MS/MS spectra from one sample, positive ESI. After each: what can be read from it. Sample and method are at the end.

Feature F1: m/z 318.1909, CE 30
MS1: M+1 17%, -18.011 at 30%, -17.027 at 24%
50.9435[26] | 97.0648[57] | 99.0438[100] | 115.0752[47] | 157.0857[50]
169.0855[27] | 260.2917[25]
Ion formula C15H28NO6+; adduct and structure open. (p = 0.99). Observed at 3.9 min.

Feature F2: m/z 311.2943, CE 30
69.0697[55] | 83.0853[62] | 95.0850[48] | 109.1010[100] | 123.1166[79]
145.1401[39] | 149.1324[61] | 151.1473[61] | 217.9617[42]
Fragment formulas: 149.1324 C11H17+, 123.1166 C9H15+, 109.1010 C8H13+, 83.0853 C6H11+. Ion formula C20H39O2+; adduct and structure open. (p = 1.00). Observed at 3.9 min.

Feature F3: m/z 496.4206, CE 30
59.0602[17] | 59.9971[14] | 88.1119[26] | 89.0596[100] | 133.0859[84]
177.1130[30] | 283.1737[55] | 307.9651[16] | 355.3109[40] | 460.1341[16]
Ion formula C26H58NO7+; adduct and structure open. (p = 0.92). Observed at 3.9 min.

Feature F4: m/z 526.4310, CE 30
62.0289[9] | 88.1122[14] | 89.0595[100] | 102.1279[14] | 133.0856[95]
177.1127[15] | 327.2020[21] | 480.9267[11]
Likely formula C27H56O8 ([M+NH4]+, ion C27H60NO8+). Likely class: Organooxygen compounds. (p = 0.96). Observed at 3.9 min.
Possible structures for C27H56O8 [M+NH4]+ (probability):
- 0.19 CCCCCCCCCCCCCOCCOCCOCCOCCOCCOCCOCCO
- 0.10 CCCCCCCCCCCC(C)OCCOCCOCCOCCOCCOCCOCCO (in silico)
- 0.71 something else

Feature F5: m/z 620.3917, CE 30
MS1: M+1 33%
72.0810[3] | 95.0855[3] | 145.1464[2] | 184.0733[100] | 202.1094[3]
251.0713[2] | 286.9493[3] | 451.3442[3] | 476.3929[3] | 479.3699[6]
Ion formula C31H59NO9P+; adduct and structure open. Likely class: Glycerophospholipids. (p = 0.91). Observed at 3.9 min.

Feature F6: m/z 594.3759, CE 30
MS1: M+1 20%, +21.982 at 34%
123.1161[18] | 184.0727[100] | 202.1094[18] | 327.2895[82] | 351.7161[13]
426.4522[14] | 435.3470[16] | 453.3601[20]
Ion formula C29H57NO9P+; adduct and structure open. Likely class: Glycerophospholipids. (p = 0.94). Observed at 3.9 min.

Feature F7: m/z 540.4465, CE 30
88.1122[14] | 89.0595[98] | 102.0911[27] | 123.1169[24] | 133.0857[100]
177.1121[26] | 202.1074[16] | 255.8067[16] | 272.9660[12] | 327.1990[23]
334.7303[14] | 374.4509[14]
Ion formula C28H62NO8+; adduct and structure open. Likely class: Organooxygen compounds. (p = 0.99). Observed at 3.9 min.

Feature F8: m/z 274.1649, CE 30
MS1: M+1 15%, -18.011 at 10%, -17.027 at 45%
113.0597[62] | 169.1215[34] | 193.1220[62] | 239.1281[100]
Ion formula C13H24NO5+; adduct and structure open. (p = 0.98). Observed at 3.9 min.

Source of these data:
Organism or sample type: Caenorhabditis elegans
Acquired on: Thermo Orbitrap ID-X Tribrid
Sample metadata: material: whole worms (day 1 adults); method: positive mode lipidomics, C18; time: day 1 adult; medium: NGM plates with OP50, 51 mM NaCl; genotype: wild type; chromatography: Reversed phase; Thermo Accucore Vanquish C18+ UHPLC (100 x 2.1mm, 1.5um)
Project: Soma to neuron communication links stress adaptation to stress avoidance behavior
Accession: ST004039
